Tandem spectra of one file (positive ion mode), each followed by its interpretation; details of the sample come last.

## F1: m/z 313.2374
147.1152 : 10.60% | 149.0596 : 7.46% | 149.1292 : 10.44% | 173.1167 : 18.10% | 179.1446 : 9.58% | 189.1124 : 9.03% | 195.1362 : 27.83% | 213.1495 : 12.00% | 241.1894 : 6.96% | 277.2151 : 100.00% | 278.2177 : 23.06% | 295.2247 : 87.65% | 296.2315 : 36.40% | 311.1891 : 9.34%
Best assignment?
Ion formula C18H33O4+; adduct and structure open. (p = 1.00). Elutes at 250 s.

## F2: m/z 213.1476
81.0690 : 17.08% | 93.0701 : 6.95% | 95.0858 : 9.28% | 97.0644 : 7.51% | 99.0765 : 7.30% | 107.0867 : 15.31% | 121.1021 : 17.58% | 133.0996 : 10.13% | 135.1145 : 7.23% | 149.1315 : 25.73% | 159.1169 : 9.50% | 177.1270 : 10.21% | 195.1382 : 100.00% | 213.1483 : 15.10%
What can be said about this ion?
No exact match. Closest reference: Loliolide, CC1(C)CC(O)CC2(C)OC(=O)C=C12 ([M+H]+ 197.1172), shifted by +16.0313 (+CH4). Ion C12H21O3+, neutral C12H20O3. Treat the relationship as a lead only. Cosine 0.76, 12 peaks. Elutes at 251 s.

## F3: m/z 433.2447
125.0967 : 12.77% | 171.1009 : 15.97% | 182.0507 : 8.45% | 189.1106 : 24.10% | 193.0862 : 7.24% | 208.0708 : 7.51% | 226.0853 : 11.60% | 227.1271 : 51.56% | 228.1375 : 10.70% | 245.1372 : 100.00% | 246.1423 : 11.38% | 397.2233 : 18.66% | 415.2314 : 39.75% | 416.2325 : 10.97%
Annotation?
Best ion formula, uncertain: C21H37O9+. Elutes at 256 s.

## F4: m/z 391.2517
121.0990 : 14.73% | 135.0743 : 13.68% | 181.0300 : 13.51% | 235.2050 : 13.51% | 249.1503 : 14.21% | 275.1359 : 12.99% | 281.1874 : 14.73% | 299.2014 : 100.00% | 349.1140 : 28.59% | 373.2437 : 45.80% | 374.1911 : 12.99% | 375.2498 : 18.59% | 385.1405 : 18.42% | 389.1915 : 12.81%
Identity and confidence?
Not annotated. Elutes at 286 s.

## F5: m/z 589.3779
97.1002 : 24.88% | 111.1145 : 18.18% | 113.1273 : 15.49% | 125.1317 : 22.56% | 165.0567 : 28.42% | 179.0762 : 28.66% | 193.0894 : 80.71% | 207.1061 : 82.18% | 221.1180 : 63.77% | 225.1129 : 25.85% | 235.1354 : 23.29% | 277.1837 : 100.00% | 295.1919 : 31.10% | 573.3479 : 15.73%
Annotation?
Ion formula C28H61O8S2+; adduct and structure open. (p = 0.96). Elutes at 289 s.

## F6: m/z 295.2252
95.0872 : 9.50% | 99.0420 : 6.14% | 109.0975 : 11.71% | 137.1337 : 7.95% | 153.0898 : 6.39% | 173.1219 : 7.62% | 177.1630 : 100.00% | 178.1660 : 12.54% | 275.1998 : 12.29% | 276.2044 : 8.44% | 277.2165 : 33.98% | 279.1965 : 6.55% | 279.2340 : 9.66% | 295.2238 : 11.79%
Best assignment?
Ion formula C18H31O3+; adduct and structure open. (p = 0.98). Elutes at 293 s.

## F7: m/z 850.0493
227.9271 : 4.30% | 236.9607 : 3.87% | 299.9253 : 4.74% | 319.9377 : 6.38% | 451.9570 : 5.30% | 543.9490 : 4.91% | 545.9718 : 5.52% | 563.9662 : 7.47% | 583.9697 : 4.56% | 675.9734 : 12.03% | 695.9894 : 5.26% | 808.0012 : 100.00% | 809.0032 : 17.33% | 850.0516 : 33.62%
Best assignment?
No annotation. Elutes at 296 s.

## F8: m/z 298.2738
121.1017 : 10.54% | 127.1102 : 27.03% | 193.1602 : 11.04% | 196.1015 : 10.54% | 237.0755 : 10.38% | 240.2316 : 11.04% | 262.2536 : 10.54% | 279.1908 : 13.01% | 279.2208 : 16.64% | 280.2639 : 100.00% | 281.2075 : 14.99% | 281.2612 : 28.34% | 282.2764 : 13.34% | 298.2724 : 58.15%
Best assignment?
Ion formula C18H36NO2+; adduct and structure open. (p = 0.97). Elutes at 298 s.

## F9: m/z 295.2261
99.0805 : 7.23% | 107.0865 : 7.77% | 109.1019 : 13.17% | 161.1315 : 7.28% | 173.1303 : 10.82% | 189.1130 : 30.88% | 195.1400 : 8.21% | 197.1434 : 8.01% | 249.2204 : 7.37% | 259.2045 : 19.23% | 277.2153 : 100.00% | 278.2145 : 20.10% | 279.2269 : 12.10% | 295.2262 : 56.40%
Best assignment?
Ion formula C18H31O3+; adduct and structure open. (p = 1.00). Elutes at 318 s.
Possible structures for C18H30O3 [M+H]+ (probability): 8-(5-hexylfuran-2-yl)octanoic acid, CCCCCCc1ccc(CCCCCCCC(=O)O)o1 0.07; 5-pentyl-2-furannonanoic acid, CCCCCc1ccc(CCCCCCCCC(=O)O)o1 0.03; other 0.90

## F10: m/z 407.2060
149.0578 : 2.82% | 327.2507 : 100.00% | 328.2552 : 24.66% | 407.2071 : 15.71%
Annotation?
Ion C17H36NaO7S+, likely [M+Na]+ of C17H36O7S; structure open. Likely class: Organic sulfuric acids and derivatives. (p = 0.92). Elutes at 336 s.
Possible structures for C17H36O7S [M+Na]+ (probability): 2-[2-(2-undecoxyethoxy)ethoxy]ethyl hydrogen sulfate, CCCCCCCCCCCOCCOCCOCCOS(=O)(=O)O 0.46; other 0.54

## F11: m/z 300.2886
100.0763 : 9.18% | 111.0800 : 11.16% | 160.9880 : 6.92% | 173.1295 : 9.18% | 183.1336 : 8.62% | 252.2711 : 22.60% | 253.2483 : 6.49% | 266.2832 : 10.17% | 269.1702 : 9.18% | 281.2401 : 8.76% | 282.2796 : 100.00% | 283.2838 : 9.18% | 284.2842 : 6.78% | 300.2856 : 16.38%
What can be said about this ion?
Ion C18H38NO2+, likely [M+H]+ of C18H37NO2; structure open. (p = 0.92). Elutes at 339 s.

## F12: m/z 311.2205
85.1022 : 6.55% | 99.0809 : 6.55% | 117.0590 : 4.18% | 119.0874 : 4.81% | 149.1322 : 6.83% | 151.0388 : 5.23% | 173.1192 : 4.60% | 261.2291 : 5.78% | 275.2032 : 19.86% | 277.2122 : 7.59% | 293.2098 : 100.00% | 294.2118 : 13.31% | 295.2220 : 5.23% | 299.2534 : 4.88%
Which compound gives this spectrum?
Ion C18H31O4+, likely [M+H]+ of C18H30O4; structure open. (p = 0.92). Elutes at 340 s.

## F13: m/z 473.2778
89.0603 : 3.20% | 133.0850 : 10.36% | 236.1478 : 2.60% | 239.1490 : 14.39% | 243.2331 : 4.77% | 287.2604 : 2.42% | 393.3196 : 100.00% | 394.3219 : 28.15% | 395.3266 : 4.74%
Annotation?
Ion C21H45O9S+, likely [M+H]+ of C21H44O9S; structure open. (p = 0.91). Elutes at 346 s.
Possible structures for C21H44O9S [M+H]+ (probability): CCCCCCCCCCCOCCOCCOCCOCCOCCOS(=O)(=O)O (in silico) 0.20; other 0.80

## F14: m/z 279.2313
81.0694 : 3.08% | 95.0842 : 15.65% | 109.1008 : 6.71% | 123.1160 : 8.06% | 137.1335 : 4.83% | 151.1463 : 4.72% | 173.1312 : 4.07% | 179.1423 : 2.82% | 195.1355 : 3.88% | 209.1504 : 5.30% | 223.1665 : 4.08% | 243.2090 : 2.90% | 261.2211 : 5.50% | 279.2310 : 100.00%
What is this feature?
Ion formula C18H31O2+; adduct and structure open. (p = 1.00). Elutes at 358 s.

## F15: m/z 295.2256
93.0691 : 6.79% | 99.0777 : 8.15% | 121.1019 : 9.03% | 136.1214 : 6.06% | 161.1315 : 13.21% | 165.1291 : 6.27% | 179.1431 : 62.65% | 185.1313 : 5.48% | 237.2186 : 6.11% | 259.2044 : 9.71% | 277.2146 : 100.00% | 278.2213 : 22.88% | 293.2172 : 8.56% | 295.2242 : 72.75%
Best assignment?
Ion C18H31O3+, likely [M+H]+ of C18H30O3; structure open. (p = 0.91). Elutes at 366 s.

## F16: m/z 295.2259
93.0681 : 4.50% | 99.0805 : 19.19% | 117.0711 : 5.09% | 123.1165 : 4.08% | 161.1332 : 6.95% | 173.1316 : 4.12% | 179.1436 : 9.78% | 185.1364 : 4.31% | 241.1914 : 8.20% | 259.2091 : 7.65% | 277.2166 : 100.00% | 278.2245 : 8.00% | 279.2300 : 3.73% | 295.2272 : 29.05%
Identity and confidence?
Ion C18H31O3+, likely [M+H]+ of C18H30O3; structure open. (p = 0.91). Elutes at 368 s.

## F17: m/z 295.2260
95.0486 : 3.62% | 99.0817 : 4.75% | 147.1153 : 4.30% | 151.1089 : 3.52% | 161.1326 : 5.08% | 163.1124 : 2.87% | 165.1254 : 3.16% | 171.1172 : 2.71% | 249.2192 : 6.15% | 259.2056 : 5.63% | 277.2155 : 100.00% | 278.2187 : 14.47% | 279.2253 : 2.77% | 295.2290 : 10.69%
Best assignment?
Ion C18H31O3+, likely [M+H]+ of C18H30O3; structure open. (p = 1.00). Elutes at 369 s.

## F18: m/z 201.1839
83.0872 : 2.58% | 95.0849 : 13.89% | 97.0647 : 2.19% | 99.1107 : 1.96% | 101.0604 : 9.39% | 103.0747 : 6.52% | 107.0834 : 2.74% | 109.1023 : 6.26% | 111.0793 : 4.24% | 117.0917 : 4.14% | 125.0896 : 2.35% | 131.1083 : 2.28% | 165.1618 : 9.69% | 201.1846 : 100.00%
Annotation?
Ion C12H25O2+, likely [M+H]+ of C12H24O2; structure open. (p = 0.93). Elutes at 371 s.

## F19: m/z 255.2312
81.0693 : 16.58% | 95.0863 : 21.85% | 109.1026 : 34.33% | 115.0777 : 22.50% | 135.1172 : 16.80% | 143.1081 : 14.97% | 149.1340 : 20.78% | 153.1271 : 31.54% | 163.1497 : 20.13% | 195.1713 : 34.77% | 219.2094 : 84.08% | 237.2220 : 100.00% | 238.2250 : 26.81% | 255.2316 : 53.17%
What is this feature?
Ion formula C16H31O2+; adduct and structure open. (p = 1.00). Elutes at 372 s.

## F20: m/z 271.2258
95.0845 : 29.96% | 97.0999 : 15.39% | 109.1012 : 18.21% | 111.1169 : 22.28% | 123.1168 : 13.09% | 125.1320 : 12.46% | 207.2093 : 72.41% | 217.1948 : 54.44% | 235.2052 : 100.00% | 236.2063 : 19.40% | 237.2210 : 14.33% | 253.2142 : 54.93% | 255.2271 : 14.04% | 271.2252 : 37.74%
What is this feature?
Ion formula C16H31O3+; adduct and structure open. (p = 1.00). Elutes at 373 s.

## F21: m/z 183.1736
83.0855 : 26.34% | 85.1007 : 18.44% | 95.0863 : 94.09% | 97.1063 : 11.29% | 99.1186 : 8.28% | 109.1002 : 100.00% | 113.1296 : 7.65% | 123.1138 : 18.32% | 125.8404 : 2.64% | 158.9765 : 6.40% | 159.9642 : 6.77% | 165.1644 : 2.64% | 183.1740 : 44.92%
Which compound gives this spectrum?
Ion formula C12H23O+; adduct and structure open. (p = 1.00). Elutes at 374 s.

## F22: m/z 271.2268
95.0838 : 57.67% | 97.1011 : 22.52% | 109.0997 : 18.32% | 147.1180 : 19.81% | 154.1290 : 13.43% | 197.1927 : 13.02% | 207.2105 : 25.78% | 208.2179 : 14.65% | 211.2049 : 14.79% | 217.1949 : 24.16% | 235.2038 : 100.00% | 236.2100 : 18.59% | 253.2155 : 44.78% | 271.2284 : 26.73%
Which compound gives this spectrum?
Ion formula C16H31O3+; adduct and structure open. (p = 0.97). Elutes at 374 s.

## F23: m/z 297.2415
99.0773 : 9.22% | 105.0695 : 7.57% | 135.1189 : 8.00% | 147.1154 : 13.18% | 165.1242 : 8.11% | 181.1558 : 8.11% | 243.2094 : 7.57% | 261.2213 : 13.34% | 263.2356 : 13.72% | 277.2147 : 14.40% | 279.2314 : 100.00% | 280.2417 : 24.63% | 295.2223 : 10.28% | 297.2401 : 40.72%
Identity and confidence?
Ion formula C18H33O3+; adduct and structure open. (p = 1.00). Elutes at 377 s.

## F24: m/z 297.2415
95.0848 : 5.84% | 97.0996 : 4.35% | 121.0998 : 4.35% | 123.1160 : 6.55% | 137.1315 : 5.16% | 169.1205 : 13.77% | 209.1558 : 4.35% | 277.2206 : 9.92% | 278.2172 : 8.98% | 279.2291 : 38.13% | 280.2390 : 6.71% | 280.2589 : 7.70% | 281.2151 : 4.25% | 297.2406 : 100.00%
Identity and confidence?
Ion formula C18H33O3+; adduct and structure open. (p = 1.00). Elutes at 382 s.

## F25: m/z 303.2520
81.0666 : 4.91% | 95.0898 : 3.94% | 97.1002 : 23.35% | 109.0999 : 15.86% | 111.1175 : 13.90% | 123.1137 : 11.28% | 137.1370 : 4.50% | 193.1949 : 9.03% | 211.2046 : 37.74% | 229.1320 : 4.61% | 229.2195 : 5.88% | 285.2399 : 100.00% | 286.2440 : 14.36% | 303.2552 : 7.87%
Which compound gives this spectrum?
Ion C17H35O4+, likely [M+H]+ of C17H34O4; structure open. Likely class: Glycerolipids. (p = 0.95). Elutes at 382 s.

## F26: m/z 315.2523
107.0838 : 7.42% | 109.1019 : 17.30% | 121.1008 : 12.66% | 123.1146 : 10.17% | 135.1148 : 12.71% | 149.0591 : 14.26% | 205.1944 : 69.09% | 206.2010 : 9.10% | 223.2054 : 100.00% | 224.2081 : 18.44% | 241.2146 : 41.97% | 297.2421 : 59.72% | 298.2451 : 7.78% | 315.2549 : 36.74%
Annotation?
Ion C18H35O4+, likely [M+H]+ of C18H34O4; structure open. Likely class: Glycerolipids. (p = 0.95). Elutes at 384 s.

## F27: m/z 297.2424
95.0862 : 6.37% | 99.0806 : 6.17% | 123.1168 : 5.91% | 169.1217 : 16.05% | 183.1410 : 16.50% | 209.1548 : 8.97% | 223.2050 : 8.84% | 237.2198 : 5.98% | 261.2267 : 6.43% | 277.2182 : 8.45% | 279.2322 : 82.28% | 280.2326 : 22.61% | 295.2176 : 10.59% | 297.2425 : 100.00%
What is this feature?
Ion formula C18H33O3+; adduct and structure open. (p = 0.99). Elutes at 384 s.

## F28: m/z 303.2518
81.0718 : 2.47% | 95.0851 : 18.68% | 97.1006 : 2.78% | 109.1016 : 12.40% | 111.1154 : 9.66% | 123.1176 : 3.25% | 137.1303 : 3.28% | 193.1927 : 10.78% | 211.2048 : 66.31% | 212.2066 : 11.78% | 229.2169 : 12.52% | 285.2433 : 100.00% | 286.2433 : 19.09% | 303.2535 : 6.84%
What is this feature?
Level 3: C17H34O4 | [M+H]+ | MG 14:0 or isomer. Compound class: monoacylglycerol. Elutes at 385 s.

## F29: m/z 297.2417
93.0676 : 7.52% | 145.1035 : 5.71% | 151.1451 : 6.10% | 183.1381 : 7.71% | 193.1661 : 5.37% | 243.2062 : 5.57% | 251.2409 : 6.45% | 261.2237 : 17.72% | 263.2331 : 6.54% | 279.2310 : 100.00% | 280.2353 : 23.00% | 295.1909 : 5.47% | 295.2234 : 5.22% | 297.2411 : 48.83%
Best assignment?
Ion C18H33O3+, likely [M+H]+ of C18H32O3; structure open. (p = 0.90). Elutes at 387 s.

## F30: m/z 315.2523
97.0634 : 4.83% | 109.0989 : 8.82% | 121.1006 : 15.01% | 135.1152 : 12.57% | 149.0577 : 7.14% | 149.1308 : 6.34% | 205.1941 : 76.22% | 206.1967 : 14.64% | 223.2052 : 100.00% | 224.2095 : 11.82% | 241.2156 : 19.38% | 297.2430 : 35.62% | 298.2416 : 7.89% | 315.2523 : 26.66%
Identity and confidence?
Ion C18H35O4+, likely [M+H]+ of C18H34O4; structure open. Likely class: Glycerolipids. (p = 0.93). Elutes at 387 s.

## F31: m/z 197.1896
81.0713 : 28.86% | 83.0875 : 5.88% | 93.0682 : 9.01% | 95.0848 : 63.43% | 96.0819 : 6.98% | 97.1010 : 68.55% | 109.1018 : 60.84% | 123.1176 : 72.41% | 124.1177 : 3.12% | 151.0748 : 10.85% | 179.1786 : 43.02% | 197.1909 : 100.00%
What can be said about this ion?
Ion formula C13H25O+; adduct and structure open. (p = 1.00). Elutes at 390 s.

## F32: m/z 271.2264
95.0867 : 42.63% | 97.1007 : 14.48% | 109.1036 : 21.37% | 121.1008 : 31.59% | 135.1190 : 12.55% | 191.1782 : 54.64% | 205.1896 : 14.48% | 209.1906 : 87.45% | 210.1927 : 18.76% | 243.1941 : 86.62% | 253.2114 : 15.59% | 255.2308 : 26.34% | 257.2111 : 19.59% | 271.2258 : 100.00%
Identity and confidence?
Ion formula C16H31O3+; adduct and structure open. (p = 0.99). Elutes at 396 s.

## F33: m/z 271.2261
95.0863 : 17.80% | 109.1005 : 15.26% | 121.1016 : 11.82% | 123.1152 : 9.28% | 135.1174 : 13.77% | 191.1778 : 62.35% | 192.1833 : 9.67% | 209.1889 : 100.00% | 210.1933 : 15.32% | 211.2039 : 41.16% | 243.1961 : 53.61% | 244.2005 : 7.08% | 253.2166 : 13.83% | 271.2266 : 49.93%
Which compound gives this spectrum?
Ion formula C16H31O3+; adduct and structure open. (p = 0.99). Elutes at 397 s.

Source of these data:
Sample origin: Homo sapiens
Instrument: maXis
Study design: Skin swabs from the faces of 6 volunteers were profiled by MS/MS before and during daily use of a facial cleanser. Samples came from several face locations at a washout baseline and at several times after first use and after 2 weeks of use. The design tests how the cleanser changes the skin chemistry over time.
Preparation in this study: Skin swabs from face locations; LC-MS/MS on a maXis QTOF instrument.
Treatment: Colgate facial cleanser
Time: day 1, 8 hours after first use
Material: facial skin swab
Project: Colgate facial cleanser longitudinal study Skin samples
